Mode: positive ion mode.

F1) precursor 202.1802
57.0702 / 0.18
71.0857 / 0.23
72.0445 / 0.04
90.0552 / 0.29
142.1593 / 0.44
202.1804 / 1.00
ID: C11H24NO2+; most likely C11H23NO2 as [M+H]+. No structure assigned. Likely class: Carboxylic acids and derivatives. Confidence 0.99. Eluted at 13.9 min.
Assigned peaks: 57.0702: C4H9+ | 71.0857: C5H11+ | 72.0445: C3H6NO+ | 90.0552: C3H8NO2+ | 142.1593: C9H20N+ (loss of C2H4O2) | 202.1804: C11H24NO2+ precursor

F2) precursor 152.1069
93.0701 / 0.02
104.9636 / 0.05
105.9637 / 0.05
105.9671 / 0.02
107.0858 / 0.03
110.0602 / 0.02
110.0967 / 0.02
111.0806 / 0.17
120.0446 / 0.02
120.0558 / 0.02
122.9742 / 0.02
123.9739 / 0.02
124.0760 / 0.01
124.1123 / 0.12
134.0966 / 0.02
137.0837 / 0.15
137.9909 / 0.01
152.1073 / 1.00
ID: The ion is C9H14NO+. Confidence 1.00. Eluted at 12.4 min.
Assigned peaks: 93.0701: C7H9+ (loss of C2H5NO) | 107.0858: C8H11+ (loss of CH3NO) | 110.0602: C6H8NO+ (loss of C3H6) | 110.0967: C7H12N+ (loss of C2H2O) | 111.0806: C7H11O+ (loss of C2H3N) | 124.0760: C7H10NO+ (loss of C2H4) | 124.1123: C8H14N+ (loss of CO) | 134.0966: C9H12N+ (loss of H2O) | 137.0837: C8H11NO+• | 152.1073: C9H14NO+ precursor

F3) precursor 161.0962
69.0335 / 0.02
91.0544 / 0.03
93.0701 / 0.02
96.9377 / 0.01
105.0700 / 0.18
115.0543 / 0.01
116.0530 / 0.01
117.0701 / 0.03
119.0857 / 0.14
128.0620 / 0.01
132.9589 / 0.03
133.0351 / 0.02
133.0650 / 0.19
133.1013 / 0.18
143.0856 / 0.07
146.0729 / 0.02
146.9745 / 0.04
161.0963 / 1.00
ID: The ion is C11H13O+. Confidence 0.99. Eluted at 13.5 min.
Assigned peaks: 69.0335: C4H5O+ (loss of C7H8) | 91.0544: C7H7+ (loss of C4H6O) | 93.0701: C7H9+ (loss of C4H4O) | 105.0700: C8H9+ (loss of C3H4O) | 115.0543: C9H7+ (loss of C2H6O) | 117.0701: C9H9+ (loss of C2H4O) | 119.0857: C9H11+ (loss of C2H2O) | 133.0650: C9H9O+ (loss of C2H4) | 133.1013: C10H13+ (loss of CO) | 143.0856: C11H11+ (loss of H2O) | 146.0729: C10H10O+• | 161.0963: C11H13O+ precursor

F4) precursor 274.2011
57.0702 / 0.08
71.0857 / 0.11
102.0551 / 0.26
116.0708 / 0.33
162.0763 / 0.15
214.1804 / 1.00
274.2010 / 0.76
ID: The ion is C14H28NO4+. Likely class: Carboxylic acids and derivatives. Confidence 1.00. Eluted at 13.9 min.
Assigned peaks: 57.0702: C4H9+ | 71.0857: C5H11+ | 102.0551: C4H8NO2+ | 116.0708: C5H10NO2+ | 162.0763: C6H12NO4+ | 214.1804: C12H24NO2+ (loss of C2H4O2) | 274.2010: C14H28NO4+ precursor

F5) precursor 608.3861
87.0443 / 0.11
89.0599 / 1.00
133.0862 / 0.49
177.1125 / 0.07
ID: Tentative: HO-PEG13-OH (C26H54O14, [M+NH4]+), OCCOCCOCCOCCOCCOCCOCCOCCOCCOCCOCCOCCOCCO, or a close isomer. Eluted at 13.0 min.
Assigned peaks: 87.0443: C4H7O2+ | 89.0599: C4H9O2+ | 133.0862: C6H13O3+ | 177.1125: C8H17O4+

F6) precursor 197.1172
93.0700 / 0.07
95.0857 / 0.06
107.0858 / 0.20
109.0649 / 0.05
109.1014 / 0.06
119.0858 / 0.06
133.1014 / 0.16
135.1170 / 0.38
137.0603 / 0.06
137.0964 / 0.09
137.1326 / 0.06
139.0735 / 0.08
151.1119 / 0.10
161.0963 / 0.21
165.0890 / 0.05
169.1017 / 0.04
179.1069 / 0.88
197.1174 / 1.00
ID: Putatively Loliolide (C11H16O3, [M+H]+): CC1(C)CC(O)CC2(C)OC(=O)C=C12 No standard was run, so an isomer is possible. Compound class: Organoheterocyclic compounds > Benzofurans. Eluted at 12.8 min.
Assigned peaks: 93.0700: C7H9+ | 95.0857: C7H11+ | 107.0858: C8H11+ (loss of C3H6O3) | 109.0649: C7H9O+ (loss of C4H8O2) | 109.1014: C8H13+ (loss of C3H4O3) | 119.0858: C9H11+ (loss of C2H6O3) | 133.1014: C10H13+ (loss of CH2O2 + H2O) | 135.1170: C10H15+ (loss of CH2O3) | 137.0603: C8H9O2+ (loss of C3H8O) | 137.0964: C9H13O+ (loss of C2H4O2) | 151.1119: C10H15O+ (loss of CH2O2) | 161.0963: C11H13O+ (loss of 2 H2O) | 179.1069: C11H15O2+ (loss of H2O) | 197.1174: C11H17O3+ precursor

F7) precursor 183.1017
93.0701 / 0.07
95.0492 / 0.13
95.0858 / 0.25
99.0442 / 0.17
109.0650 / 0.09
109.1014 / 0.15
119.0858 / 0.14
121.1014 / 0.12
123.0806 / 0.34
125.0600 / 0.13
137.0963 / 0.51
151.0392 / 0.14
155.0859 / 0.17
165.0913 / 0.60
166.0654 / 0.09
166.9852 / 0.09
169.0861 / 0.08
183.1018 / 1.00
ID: Not annotated. Eluted at 12.9 min.

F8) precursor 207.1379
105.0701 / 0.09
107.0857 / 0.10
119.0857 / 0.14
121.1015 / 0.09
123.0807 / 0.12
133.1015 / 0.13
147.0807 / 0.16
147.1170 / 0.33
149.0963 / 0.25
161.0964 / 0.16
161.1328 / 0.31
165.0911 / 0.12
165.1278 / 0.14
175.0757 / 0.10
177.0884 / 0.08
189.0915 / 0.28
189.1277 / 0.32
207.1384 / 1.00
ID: The ion is C13H19O2+. Confidence 1.00. Eluted at 13.8 min.
Assigned peaks: 105.0701: C8H9+ | 107.0857: C8H11+ | 119.0857: C9H11+ (loss of C4H8O2) | 121.1015: C9H13+ (loss of C4H6O2) | 123.0807: C8H11O+ (loss of C5H8O) | 133.1015: C10H13+ (loss of C3H6O2) | 147.0807: C10H11O+ (loss of C3H8O) | 147.1170: C11H15+ (loss of C2H4O2) | 149.0963: C10H13O+ (loss of C3H6O) | 161.0964: C11H13O+ (loss of C2H6O) | 161.1328: C12H17+ (loss of CH2O2) | 165.0911: C10H13O2+ (loss of C3H6) | 165.1278: C11H17O+ (loss of C2H2O) | 189.1277: C13H17O+ (loss of H2O) | 207.1384: C13H19O2+ precursor

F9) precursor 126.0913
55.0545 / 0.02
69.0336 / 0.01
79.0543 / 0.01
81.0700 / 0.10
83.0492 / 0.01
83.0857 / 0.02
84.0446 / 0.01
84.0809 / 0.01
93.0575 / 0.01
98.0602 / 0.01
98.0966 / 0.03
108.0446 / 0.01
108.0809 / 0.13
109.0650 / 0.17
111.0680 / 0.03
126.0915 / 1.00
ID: The ion is C7H12NO+. Confidence 1.00. Eluted at 12.2 min.
Assigned peaks: 55.0545: C4H7+ (loss of C3H5NO) | 69.0336: C4H5O+ (loss of C3H7N) | 79.0543: C6H7+ (loss of CH5NO) | 81.0700: C6H9+ (loss of CH3NO) | 83.0492: C5H7O+ (loss of C2H5N) | 83.0857: C6H11+ (loss of HNCO) | 84.0446: C4H6NO+ (loss of C3H6) | 84.0809: C5H10N+ (loss of C2H2O) | 98.0602: C5H8NO+ (loss of C2H4) | 98.0966: C6H12N+ (loss of CO) | 108.0809: C7H10N+ (loss of H2O) | 109.0650: C7H9O+ (loss of NH3) | 126.0915: C7H12NO+ precursor

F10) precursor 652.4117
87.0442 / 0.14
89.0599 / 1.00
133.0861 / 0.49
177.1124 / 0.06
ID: C28H58O15, [M+NH4]+: HO-PEG14-OH or an isomer (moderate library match). OCCOCCOCCOCCOCCOCCOCCOCCOCCOCCOCCOCCOCCOCCO. Eluted at 13.3 min.
Assigned peaks: 87.0442: C4H7O2+ | 89.0599: C4H9O2+ | 133.0861: C6H13O3+ | 177.1124: C8H17O4+

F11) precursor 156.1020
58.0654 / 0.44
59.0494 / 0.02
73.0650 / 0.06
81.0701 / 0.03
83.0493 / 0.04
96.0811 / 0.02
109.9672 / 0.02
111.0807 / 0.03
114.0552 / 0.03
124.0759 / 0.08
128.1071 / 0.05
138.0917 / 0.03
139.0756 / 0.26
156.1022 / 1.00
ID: The ion is C8H14NO2+. Confidence 0.99. Eluted at 13.5 min.
Assigned peaks: 58.0654: C3H8N+ (loss of C5H6O2) | 59.0494: C3H7O+ (loss of C5H7NO) | 73.0650: C4H9O+ (loss of C4H5NO) | 81.0701: C6H9+ (loss of C2H5NO2) | 83.0493: C5H7O+ (loss of C3H7NO) | 96.0811: C6H10N+ (loss of C2H4O2) | 111.0807: C7H11O+ (loss of CH3NO) | 114.0552: C5H8NO2+ (loss of C3H6) | 124.0759: C7H10NO+ (loss of CH4O) | 128.1071: C7H14NO+ (loss of CO) | 138.0917: C8H12NO+ (loss of H2O) | 139.0756: C8H11O2+ (loss of NH3) | 156.1022: C8H14NO2+ precursor

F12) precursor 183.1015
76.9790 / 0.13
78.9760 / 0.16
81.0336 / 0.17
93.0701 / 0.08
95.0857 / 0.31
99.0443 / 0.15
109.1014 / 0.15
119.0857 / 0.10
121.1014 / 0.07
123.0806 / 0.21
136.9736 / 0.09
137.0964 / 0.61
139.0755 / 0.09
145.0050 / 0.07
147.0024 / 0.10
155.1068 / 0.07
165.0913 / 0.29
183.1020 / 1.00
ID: Unknown. Eluted at 12.0 min.

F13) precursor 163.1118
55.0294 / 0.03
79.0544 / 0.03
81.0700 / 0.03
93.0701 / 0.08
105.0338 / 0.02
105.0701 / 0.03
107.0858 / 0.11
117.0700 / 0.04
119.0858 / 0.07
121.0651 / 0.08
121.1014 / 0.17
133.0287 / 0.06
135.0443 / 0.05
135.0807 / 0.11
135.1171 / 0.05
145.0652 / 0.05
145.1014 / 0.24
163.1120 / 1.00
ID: The ion is C11H15O+. Confidence 1.00. Eluted at 13.8 min.
Assigned peaks: 79.0544: C6H7+ (loss of C5H8O) | 81.0700: C6H9+ (loss of C5H6O) | 93.0701: C7H9+ (loss of C4H6O) | 105.0338: C7H5O+ (loss of C4H10) | 105.0701: C8H9+ (loss of C3H6O) | 107.0858: C8H11+ (loss of C3H4O) | 117.0700: C9H9+ (loss of C2H6O) | 119.0858: C9H11+ (loss of C2H4O) | 121.0651: C8H9O+ (loss of C3H6) | 121.1014: C9H13+ (loss of C2H2O) | 135.0807: C9H11O+ (loss of C2H4) | 135.1171: C10H15+ (loss of CO) | 145.1014: C11H13+ (loss of H2O) | 163.1120: C11H15O+ precursor

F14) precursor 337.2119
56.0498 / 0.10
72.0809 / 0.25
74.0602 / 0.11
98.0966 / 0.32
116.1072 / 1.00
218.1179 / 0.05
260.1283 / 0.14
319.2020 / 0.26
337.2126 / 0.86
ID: C18H28N2O4, seen as [M+H]+. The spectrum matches Acebutolol, CCCC(=O)Nc1ccc(OCC(O)CNC(C)C)c(C(C)=O)c1 (MSI level 2). Stereochemistry is not determined. (Organic oxygen compounds > Organooxygen compounds). Eluted at 12.3 min.
Assigned peaks: 56.0498: C3H6N+ | 72.0809: C4H10N+ (*CNC(C)C) | 74.0602: C3H8NO+ | 98.0966: C6H12N+ | 116.1072: C6H14NO+ (*CC(O)CNC(C)C) | 218.1179: C13H16NO2+ | 260.1283: C15H18NO3+ (loss of C3H11NO) | 319.2020: C18H27N2O3+ (loss of H2O) | 337.2126: C18H29N2O4+ precursor

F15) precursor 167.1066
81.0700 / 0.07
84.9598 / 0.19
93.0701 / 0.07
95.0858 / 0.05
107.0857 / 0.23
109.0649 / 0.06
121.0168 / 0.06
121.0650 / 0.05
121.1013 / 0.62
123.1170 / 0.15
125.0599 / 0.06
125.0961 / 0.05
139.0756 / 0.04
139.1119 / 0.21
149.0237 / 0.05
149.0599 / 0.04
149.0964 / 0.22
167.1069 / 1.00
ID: The ion is C10H15O2+. Confidence 1.00. Eluted at 13.9 min.
Assigned peaks: 81.0700: C6H9+ (loss of C4H6O2) | 93.0701: C7H9+ (loss of C3H6O2) | 95.0858: C7H11+ (loss of C3H4O2) | 107.0857: C8H11+ (loss of C2H4O2) | 109.0649: C7H9O+ (loss of C3H6O) | 121.0650: C8H9O+ (loss of C2H6O) | 121.1013: C9H13+ (loss of CH2O2) | 123.1170: C9H15+ (loss of CO2) | 125.0599: C7H9O2+ (loss of C3H6) | 125.0961: C8H13O+ (loss of C2H2O) | 139.0756: C8H11O2+ (loss of C2H4) | 139.1119: C9H15O+ (loss of CO) | 149.0964: C10H13O+ (loss of H2O) | 167.1069: C10H15O2+ precursor

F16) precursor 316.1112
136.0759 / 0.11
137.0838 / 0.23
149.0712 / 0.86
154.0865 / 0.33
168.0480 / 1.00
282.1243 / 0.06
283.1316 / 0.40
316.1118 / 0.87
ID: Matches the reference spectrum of Omeprazole 4-desmethylthioether. Formula C16H17N3O2S, ion [M+H]+, structure COc1ccc2[nH]c(SCc3ncc(C)c(O)c3C)nc2c1. (Organoheterocyclic compounds / Benzimidazoles). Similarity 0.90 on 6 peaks. Eluted at 13.3 min.
Assigned peaks: 136.0759: C8H10NO+ (*Cc1ncc(C)c(O)c1C) | 137.0838: C8H11NO+• | 149.0712: C8H9N2O+ (*c1nc2cc(OC)ccc2[nH]1) | 168.0480: C8H10NOS+ (*SCc1ncc(C)c(O)c1C) | 282.1243: C16H16N3O2+ (loss of H2S) | 283.1316: C16H17N3O2+• | 316.1118: C16H18N3O2S+ precursor

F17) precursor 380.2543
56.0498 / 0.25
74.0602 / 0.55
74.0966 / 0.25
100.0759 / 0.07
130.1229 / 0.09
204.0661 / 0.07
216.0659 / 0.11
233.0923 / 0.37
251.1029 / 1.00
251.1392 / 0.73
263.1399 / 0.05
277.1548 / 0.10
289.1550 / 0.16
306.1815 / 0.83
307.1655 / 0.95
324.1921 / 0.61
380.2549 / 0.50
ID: [M+H]+, C20H33N3O4, CCN(CC)C(=O)Nc1ccc(OCC(O)CNC(C)(C)C)c(C(C)=O)c1, Celiprolol [level 2]. Belongs to Organic oxygen compounds > Organooxygen compounds. Eluted at 13.0 min.
Assigned peaks: 56.0498: C3H6N+ | 74.0602: C3H8NO+ | 74.0966: C4H12N+ | 100.0759: C5H10NO+ (*C(=O)N(CC)CC) | 130.1229: C7H16NO+ (*CC(O)CNC(C)(C)C) | 204.0661: C11H10NO3+ | 251.1029: C12H15N2O4+ | 251.1392: C13H19N2O3+ (*Oc1ccc(NC(=O)N(CC)CC)cc1C(C)=O) | 263.1399: C14H19N2O3+ (*COc1ccc(NC(=O)N(CC)CC)cc1C(C)=O) | 277.1548: C15H21N2O3+ | 306.1815: C16H24N3O3+ (loss of C4H10O) | 307.1655: C16H23N2O4+ (loss of C4H11N) | 324.1921: C16H26N3O4+ (*NCC(O)COc1ccc(NC(=O)N(CC)CC)cc1C(C)=O) | 380.2549: C20H34N3O4+ precursor

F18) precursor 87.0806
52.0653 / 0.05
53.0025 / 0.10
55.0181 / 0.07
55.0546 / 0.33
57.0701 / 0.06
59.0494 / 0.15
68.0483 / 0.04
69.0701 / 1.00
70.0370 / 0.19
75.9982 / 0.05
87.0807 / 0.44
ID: C5H11O+; most likely C5H10O as [M+H]+. No structure assigned. Confidence 0.94. Eluted at 12.4 min.
Possible structures for C5H10O [M+H]+ (probability): 0.22 Cyclopentanol, OC1CCCC1 | 0.05 2-Methyltetrahydrofuran, CC1CCCO1 | 0.04 Isoprenol, C=C(C)CCO | 0.03 Tetrahydropyran, C1CCOCC1 | 0.66 none of these
Assigned peaks: 55.0546: C4H7+ (loss of CH4O) | 57.0701: C4H9+ (loss of CH2O) | 59.0494: C3H7O+ (loss of C2H4) | 69.0701: C5H9+ (loss of H2O) | 87.0807: C5H11O+ precursor

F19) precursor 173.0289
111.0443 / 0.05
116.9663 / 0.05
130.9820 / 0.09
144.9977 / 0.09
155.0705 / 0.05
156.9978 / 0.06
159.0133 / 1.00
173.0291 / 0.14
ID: Unknown. Eluted at 13.0 min.

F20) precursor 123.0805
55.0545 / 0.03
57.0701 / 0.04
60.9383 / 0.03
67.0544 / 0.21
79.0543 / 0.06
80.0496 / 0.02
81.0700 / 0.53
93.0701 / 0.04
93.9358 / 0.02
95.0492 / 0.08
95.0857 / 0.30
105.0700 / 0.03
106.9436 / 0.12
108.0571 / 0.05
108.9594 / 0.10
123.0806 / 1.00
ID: The ion is C8H11O+. Likely class: Phenols. Confidence 1.00. Eluted at 12.7 min.
Assigned peaks: 55.0545: C4H7+ (loss of C4H4O) | 57.0701: C4H9+ (loss of C4H2O) | 67.0544: C5H7+ (loss of C3H4O) | 79.0543: C6H7+ (loss of C2H4O) | 81.0700: C6H9+ (loss of C2H2O) | 93.0701: C7H9+ (loss of CH2O) | 95.0492: C6H7O+ (loss of C2H4) | 95.0857: C7H11+ (loss of CO) | 105.0700: C8H9+ (loss of H2O) | 123.0806: C8H11O+ precursor

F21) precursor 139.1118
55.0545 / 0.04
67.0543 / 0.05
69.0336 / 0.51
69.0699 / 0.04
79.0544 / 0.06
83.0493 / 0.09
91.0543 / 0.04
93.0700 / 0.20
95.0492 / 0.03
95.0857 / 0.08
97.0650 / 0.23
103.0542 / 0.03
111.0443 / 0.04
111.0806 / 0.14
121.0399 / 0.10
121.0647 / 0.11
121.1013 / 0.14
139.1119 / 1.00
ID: The ion is C9H15O+. Confidence 0.99. Eluted at 12.9 min.
Assigned peaks: 55.0545: C4H7+ (loss of C5H8O) | 67.0543: C5H7+ (loss of C4H8O) | 69.0336: C4H5O+ (loss of C5H10) | 69.0699: C5H9+ (loss of C4H6O) | 79.0544: C6H7+ (loss of C3H8O) | 83.0493: C5H7O+ (loss of C4H8) | 91.0543: C7H7+ (loss of C2H8O) | 93.0700: C7H9+ (loss of C2H6O) | 95.0492: C6H7O+ (loss of C3H8) | 95.0857: C7H11+ (loss of C2H4O) | 97.0650: C6H9O+ (loss of C3H6) | 111.0806: C7H11O+ (loss of C2H4) | 121.1013: C9H13+ (loss of H2O) | 139.1119: C9H15O+ precursor

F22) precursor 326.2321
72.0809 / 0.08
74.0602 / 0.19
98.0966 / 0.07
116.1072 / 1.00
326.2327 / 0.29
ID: Bisoprolol, C18H31NO4, [M+H]+, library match (level 2). SMILES CC(C)NCC(O)COc1ccc(COCCOC(C)C)cc1. Belongs to Benzenoids / Benzene and substituted derivatives. Eluted at 13.7 min.
Assigned peaks: 72.0809: C4H10N+ (*CNC(C)C) | 74.0602: C3H8NO+ | 98.0966: C6H12N+ | 116.1072: C6H14NO+ (*CC(O)CNC(C)C) | 326.2327: C18H32NO4+ precursor

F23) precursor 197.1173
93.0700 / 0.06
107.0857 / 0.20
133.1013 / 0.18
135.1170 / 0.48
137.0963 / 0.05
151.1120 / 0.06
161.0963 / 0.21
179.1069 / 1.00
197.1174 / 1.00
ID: [M+H]+ of Loliolide (C11H16O3); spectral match. C1C(O)CC(C)(C)C2=CC(=O)OC12C. Belongs to Organoheterocyclic compounds > Benzofurans. Eluted at 13.4 min.
Assigned peaks: 93.0700: C7H9+ | 107.0857: C8H11+ (loss of C3H6O3) | 133.1013: C10H13+ (loss of CH2O2 + H2O) | 135.1170: C10H15+ (loss of CH2O3) | 137.0963: C9H13O+ (loss of C2H4O2) | 151.1120: C10H15O+ (loss of CH2O2) | 161.0963: C11H13O+ (loss of 2 H2O) | 179.1069: C11H15O2+ (loss of H2O) | 197.1174: C11H17O3+ precursor

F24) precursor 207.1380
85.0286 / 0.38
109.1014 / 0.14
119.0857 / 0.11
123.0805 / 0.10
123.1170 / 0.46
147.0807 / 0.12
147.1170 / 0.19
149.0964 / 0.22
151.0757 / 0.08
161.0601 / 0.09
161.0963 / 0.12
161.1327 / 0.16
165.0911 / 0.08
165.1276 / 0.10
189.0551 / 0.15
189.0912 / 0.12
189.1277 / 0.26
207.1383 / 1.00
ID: The ion is C13H19O2+. Confidence 0.99. Eluted at 13.0 min.
Assigned peaks: 85.0286: C4H5O2+ | 109.1014: C8H13+ (loss of C5H6O2) | 119.0857: C9H11+ (loss of C4H8O2) | 123.0805: C8H11O+ (loss of C5H8O) | 123.1170: C9H15+ (loss of C4H4O2) | 147.0807: C10H11O+ (loss of C3H8O) | 147.1170: C11H15+ (loss of C2H4O2) | 149.0964: C10H13O+ (loss of C3H6O) | 151.0757: C9H11O2+ (loss of C4H8) | 161.0963: C11H13O+ (loss of C2H6O) | 161.1327: C12H17+ (loss of CH2O2) | 165.0911: C10H13O2+ (loss of C3H6) | 165.1276: C11H17O+ (loss of C2H2O) | 189.1277: C13H17O+ (loss of H2O) | 207.1383: C13H19O2+ precursor

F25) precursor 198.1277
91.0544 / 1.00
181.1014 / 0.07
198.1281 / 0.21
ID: The ion is C14H16N+. Likely class: Benzene and substituted derivatives. Confidence 1.00. Eluted at 12.6 min.
Assigned peaks: 91.0544: C7H7+ | 181.1014: C14H13+ (loss of NH3) | 198.1281: C14H16N+ precursor

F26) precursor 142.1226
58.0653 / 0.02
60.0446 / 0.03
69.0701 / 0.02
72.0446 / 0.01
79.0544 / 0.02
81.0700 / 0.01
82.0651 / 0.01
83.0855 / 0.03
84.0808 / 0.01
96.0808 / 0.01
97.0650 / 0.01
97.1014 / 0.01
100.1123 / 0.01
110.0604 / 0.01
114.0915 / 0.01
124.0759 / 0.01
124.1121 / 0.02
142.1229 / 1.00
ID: The ion is C8H16NO+. Confidence 1.00. Eluted at 13.2 min.
Assigned peaks: 58.0653: C3H8N+ (loss of C5H8O) | 60.0446: C2H6NO+ (loss of C6H10) | 69.0701: C5H9+ (loss of C3H7NO) | 72.0446: C3H6NO+ (loss of C5H10) | 79.0544: C6H7+ (loss of C2H9NO) | 81.0700: C6H9+ (loss of C2H7NO) | 82.0651: C5H8N+ (loss of C3H8O) | 83.0855: C6H11+ (loss of C2H5NO) | 84.0808: C5H10N+ (loss of C3H6O) | 96.0808: C6H10N+ (loss of C2H6O) | 97.0650: C6H9O+ (loss of C2H7N) | 97.1014: C7H13+ (loss of CH3NO) | 100.1123: C6H14N+ (loss of C2H2O) | 114.0915: C6H12NO+ (loss of C2H4) | 124.1121: C8H14N+ (loss of H2O) | 142.1229: C8H16NO+ precursor

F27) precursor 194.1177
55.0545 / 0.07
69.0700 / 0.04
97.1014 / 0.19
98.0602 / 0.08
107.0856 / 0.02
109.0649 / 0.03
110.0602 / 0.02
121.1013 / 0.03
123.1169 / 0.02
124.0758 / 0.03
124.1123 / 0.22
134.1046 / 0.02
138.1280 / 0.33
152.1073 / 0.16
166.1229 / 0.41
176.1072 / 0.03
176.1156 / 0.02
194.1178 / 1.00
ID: The ion is C11H16NO2+. Confidence 0.92. Eluted at 13.4 min.
Assigned peaks: 55.0545: C4H7+ | 69.0700: C5H9+ | 97.1014: C7H13+ (loss of C4H3NO2) | 98.0602: C5H8NO+ (loss of C6H8O) | 107.0856: C8H11+ (loss of C3H5NO2) | 109.0649: C7H9O+ (loss of C4H7NO) | 110.0602: C6H8NO+ (loss of C5H8O) | 121.1013: C9H13+ (loss of C2H3NO2) | 123.1169: C9H15+ (loss of C2HNO2) | 124.0758: C7H10NO+ (loss of C4H6O) | 124.1123: C8H14N+ (loss of C3H2O2) | 138.1280: C9H16N+ (loss of C2O2) | 152.1073: C9H14NO+ (loss of C2H2O) | 166.1229: C10H16NO+ (loss of CO) | 176.1072: C11H14NO+ (loss of H2O) | 194.1178: C11H16NO2+ precursor

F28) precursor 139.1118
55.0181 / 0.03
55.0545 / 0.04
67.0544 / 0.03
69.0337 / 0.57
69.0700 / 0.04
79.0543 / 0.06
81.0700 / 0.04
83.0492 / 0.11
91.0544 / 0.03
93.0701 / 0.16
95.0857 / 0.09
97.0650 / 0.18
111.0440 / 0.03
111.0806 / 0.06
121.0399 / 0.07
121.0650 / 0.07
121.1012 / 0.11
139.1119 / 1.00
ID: Putatively Isophorone (C9H14O, [M+H]+): CC1=CC(=O)CC(C)(C)C1. (Organic oxygen compounds > Organooxygen compounds). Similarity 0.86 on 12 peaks. Eluted at 12.4 min.
Assigned peaks: 55.0545: C4H7+ (loss of C5H8O) | 69.0337: C4H5O+ (loss of C5H10) | 79.0543: C6H7+ (loss of C3H8O) | 81.0700: C6H9+ (loss of C3H6O) | 83.0492: C5H7O+ (loss of C4H8) | 91.0544: C7H7+ (loss of C2H8O) | 93.0701: C7H9+ (loss of C2H6O) | 95.0857: C7H11+ (loss of C2H4O) | 97.0650: C6H9O+ (loss of C3H6) | 111.0806: C7H11O+ (loss of C2H4) | 121.1012: C9H13+ (loss of H2O) | 139.1119: C9H15O+ precursor

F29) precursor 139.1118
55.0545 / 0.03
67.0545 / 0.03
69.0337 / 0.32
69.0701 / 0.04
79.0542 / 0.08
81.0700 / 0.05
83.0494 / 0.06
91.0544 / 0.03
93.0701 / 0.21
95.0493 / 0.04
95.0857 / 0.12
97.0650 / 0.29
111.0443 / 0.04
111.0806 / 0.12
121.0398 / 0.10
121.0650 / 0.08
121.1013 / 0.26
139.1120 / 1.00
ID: The ion is C9H15O+. Confidence 0.99. Eluted at 13.7 min.
Assigned peaks: 55.0545: C4H7+ (loss of C5H8O) | 67.0545: C5H7+ (loss of C4H8O) | 69.0337: C4H5O+ (loss of C5H10) | 69.0701: C5H9+ (loss of C4H6O) | 79.0542: C6H7+ (loss of C3H8O) | 81.0700: C6H9+ (loss of C3H6O) | 83.0494: C5H7O+ (loss of C4H8) | 91.0544: C7H7+ (loss of C2H8O) | 93.0701: C7H9+ (loss of C2H6O) | 95.0493: C6H7O+ (loss of C3H8) | 95.0857: C7H11+ (loss of C2H4O) | 97.0650: C6H9O+ (loss of C3H6) | 111.0806: C7H11O+ (loss of C2H4) | 121.1013: C9H13+ (loss of H2O) | 139.1120: C9H15O+ precursor

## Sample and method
Mass spectrometer: Q Exactive HF
Preparation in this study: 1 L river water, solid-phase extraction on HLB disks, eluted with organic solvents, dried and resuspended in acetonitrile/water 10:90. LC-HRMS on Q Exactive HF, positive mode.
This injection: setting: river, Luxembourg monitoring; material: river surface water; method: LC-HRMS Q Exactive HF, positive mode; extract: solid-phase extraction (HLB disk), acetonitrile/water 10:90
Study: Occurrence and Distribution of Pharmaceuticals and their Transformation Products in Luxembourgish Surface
